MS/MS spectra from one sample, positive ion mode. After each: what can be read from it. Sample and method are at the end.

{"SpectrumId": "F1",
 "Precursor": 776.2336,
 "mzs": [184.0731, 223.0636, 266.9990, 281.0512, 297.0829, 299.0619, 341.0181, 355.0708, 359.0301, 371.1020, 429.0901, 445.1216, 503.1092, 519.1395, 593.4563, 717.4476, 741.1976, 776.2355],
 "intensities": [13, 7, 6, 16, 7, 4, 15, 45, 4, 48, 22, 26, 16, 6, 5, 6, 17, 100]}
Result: Not annotated. tR 5.5 min.

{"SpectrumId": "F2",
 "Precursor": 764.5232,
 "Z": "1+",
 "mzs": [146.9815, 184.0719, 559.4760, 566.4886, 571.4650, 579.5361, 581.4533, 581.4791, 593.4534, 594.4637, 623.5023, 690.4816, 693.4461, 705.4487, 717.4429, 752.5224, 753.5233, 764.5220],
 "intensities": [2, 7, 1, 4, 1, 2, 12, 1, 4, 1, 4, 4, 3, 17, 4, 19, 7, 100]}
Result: Ion formula C41H76NNaO8P+; adduct and structure open. (p = 0.97). tR 5.7 min.

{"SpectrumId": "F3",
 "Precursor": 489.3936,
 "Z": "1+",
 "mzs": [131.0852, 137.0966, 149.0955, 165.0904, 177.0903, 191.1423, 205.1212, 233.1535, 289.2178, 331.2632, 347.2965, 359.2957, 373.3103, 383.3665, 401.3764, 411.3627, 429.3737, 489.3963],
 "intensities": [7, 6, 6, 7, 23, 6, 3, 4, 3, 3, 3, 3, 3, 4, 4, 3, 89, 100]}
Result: Ion formula C31H53O4+; adduct and structure open. (p = 0.98). tR 5.7 min.

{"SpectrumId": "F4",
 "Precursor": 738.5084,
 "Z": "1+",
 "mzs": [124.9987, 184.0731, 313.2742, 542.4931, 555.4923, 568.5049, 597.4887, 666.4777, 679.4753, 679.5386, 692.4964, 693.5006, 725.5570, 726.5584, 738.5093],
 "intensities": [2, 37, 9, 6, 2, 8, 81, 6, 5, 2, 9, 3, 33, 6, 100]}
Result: Ion formula C41H73NO8P+; adduct and structure open. (p = 0.98). tR 6.0 min.

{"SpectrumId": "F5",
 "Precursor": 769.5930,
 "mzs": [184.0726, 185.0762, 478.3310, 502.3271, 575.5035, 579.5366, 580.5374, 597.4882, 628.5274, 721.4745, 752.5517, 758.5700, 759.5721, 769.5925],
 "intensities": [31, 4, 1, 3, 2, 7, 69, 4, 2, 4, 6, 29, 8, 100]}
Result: Unassigned. tR 6.4 min.

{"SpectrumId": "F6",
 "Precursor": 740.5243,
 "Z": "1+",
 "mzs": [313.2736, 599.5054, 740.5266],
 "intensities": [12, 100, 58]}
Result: PE 36:4, C41H74NO8P, [M+H]+; phosphatidylethanolamine by its class-specific fragments. Sum composition; the individual chains are not resolved. tR 6.4 min.

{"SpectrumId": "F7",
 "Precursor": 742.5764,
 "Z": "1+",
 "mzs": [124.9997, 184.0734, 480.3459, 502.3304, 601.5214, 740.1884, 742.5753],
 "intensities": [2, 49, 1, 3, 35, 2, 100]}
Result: ether phosphatidylcholine; PC O-34:3; C42H80NO7P; [M+H]+. tR 6.6 min.

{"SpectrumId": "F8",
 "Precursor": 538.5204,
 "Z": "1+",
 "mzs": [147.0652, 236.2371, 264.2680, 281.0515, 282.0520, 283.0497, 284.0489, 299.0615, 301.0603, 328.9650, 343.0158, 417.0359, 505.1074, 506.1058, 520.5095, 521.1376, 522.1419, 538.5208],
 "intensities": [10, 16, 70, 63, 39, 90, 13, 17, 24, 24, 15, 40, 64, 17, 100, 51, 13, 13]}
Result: [M+H]+ of Cer 18:1;O2/16:0, C34H67NO3 (rule-based lipid annotation). tR 6.9 min.

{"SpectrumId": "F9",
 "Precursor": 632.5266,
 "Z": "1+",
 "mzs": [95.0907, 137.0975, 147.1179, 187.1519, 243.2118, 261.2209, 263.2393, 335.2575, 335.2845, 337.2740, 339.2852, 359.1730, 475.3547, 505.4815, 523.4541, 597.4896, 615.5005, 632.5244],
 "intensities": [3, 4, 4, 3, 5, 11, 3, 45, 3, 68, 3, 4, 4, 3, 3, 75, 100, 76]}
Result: DG 18:2_18:3, C39H66O5, [M+NH4]+; diacylglycerol by its class-specific fragments. Chain lengths come from the fragments; sn-positions and double-bond positions are open. tR 6.9 min.

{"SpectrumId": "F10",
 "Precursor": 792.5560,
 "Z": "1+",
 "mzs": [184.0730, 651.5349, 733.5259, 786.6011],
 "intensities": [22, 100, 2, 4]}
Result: Ion formula C45H79NO8P+; adduct and structure open. (p = 0.98). tR 6.9 min.

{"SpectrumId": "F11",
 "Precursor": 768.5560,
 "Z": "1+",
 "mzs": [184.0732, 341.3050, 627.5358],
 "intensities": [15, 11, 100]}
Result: Ion formula C43H79NO8P+; adduct and structure open. (p = 0.99). tR 7.1 min.

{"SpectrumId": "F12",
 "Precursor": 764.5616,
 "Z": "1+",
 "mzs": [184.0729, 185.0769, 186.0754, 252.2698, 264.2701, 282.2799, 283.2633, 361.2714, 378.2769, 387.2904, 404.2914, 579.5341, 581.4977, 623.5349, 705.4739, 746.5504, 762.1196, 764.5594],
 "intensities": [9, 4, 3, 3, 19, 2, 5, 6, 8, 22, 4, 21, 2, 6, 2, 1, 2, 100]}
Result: Ion formula C44H79NO7P+; adduct and structure open. (p = 1.00). tR 7.1 min.

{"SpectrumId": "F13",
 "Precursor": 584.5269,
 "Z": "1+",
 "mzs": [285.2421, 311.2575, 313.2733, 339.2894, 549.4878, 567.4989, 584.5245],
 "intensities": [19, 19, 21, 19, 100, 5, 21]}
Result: diacylglycerol; DG 32:1; C35H66O5; [M+NH4]+. Sum composition; the individual chains are not resolved. tR 7.5 min.

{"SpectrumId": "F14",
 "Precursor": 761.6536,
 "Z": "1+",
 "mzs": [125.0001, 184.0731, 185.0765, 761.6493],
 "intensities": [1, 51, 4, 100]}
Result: Fragments are those of a sphingomyelin. Mass fits SM 38:0;O2, C43H89N2O6P, as [M+H]+. tR 7.5 min.

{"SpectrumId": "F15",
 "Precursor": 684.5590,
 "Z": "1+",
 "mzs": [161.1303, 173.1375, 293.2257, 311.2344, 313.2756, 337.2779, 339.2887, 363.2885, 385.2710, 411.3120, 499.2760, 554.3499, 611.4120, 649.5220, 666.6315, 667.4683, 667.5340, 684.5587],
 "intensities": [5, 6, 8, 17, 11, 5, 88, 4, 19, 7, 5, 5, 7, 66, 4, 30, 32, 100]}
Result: Head-group and chain ions give diacylglycerol: DG 18:1_22:6, C43H70O5, [M+NH4]+. tR 7.6 min.

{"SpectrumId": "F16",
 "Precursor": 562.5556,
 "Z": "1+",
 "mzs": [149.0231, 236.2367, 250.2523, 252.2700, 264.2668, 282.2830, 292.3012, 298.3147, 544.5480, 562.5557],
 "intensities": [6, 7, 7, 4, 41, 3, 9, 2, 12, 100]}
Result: ceramide; Cer 18:1;O2/19:0; C37H73NO3; [M+H-H2O]+. tR 7.7 min.

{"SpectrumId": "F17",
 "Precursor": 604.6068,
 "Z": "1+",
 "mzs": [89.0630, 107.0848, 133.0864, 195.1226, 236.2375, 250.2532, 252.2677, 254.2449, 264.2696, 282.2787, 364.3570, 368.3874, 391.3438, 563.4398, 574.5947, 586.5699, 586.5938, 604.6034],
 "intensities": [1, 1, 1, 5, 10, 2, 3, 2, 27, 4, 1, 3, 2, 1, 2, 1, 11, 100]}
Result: Cer 40:1;O2, C40H79NO3, [M+H-H2O]+; ceramide by its class-specific fragments. Only the total of carbons and double bonds is known. tR 8.0 min.

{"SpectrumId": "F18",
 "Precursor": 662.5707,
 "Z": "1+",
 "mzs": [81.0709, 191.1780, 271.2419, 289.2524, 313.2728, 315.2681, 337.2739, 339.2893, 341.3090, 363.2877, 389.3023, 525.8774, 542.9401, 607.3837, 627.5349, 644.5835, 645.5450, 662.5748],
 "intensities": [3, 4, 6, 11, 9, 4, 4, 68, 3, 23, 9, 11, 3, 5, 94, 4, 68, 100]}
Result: Level 3: DG 38:4 | C41H72O5 | [M+NH4]+. tR 8.0 min.

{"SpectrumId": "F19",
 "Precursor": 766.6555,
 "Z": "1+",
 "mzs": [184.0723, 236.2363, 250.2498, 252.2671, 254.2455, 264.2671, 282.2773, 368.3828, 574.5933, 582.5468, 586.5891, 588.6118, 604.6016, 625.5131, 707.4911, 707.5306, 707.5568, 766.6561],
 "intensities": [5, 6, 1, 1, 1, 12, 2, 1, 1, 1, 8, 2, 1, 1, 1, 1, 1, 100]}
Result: Level 3: related to HexCer 40:2;O2, with -O (-15.9949 Da). So [M+H]+ of C46H87NO7. Reads as one oxygen fewer (a deoxy form). The link is tentative. tR 8.0 min.

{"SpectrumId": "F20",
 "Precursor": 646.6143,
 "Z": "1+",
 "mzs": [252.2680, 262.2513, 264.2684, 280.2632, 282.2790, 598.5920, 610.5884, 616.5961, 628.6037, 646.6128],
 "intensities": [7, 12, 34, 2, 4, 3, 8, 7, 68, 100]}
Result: Level 3: Cer 42:3;O2 | C42H79NO3 | [M+H]+. tR 8.2 min.

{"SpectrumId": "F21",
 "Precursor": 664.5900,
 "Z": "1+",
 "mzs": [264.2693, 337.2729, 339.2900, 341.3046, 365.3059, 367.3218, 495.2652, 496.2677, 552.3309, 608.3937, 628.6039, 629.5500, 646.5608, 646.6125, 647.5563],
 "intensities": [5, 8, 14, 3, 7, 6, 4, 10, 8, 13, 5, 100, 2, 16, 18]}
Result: Ion formula probably C41H78NO5+. tR 8.2 min.

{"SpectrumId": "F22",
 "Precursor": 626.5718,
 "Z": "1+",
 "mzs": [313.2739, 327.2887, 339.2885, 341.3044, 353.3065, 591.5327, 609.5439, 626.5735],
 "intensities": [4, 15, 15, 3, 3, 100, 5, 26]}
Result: Ion C38H76NO5+, likely [M+NH4]+ of C38H72O5; structure open. (p = 1.00). tR 8.2 min.

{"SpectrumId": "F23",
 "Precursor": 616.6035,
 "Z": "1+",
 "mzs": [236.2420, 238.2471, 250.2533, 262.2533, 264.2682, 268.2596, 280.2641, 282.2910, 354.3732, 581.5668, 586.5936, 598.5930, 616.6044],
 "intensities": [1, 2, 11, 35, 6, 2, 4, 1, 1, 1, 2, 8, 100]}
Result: Ion formula C41H78NO2+; adduct and structure open. Class: Fatty Acyls. (p = 1.00). tR 8.3 min.

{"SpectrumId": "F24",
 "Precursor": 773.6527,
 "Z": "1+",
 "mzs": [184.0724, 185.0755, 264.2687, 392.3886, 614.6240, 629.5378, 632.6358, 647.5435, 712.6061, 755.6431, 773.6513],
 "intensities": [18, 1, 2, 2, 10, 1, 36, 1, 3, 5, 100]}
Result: Ion formula C44H90N2O6P+; adduct and structure open. Class: Organic phosphoric acids and derivatives. (p = 1.00). tR 8.4 min.

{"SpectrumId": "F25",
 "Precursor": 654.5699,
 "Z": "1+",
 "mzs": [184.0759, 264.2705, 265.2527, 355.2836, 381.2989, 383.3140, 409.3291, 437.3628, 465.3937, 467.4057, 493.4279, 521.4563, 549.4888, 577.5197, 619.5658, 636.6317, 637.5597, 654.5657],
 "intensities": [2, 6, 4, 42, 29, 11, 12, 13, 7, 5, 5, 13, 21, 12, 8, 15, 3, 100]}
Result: triacylglycerol; TG 36:1; C39H72O6; [M+NH4]+. Sum composition; the individual chains are not resolved. tR 8.4 min.

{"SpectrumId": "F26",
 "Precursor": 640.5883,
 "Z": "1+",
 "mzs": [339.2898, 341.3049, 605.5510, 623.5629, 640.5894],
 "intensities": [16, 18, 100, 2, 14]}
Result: Ion C39H78NO5+, likely [M+NH4]+ of C39H74O5; structure open. (p = 1.00). tR 8.5 min.

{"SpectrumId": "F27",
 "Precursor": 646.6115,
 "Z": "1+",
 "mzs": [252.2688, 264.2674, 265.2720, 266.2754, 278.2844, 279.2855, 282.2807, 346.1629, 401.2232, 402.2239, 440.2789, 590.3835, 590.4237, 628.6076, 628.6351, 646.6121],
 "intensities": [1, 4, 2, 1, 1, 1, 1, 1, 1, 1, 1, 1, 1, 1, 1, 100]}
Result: Cer 18:1;O2/24:2, C42H79NO3, [M+H]+; ceramide by its class-specific fragments. tR 8.7 min.

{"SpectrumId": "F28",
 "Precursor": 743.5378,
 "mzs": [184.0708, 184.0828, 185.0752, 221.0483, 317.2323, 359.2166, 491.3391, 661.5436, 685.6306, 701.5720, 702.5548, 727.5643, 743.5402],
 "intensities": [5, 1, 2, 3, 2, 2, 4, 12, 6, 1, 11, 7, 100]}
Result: Unknown. tR 8.8 min.

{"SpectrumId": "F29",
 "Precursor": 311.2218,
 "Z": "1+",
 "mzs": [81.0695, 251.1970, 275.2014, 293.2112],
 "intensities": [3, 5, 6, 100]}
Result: Ion formula probably C18H31O4+. (p = 0.77). tR 8.8 min.

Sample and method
Preparation in this study: Serum lipid extraction.
This injection: run type: pooled QC; method: LC-QTOF positive mode
Study: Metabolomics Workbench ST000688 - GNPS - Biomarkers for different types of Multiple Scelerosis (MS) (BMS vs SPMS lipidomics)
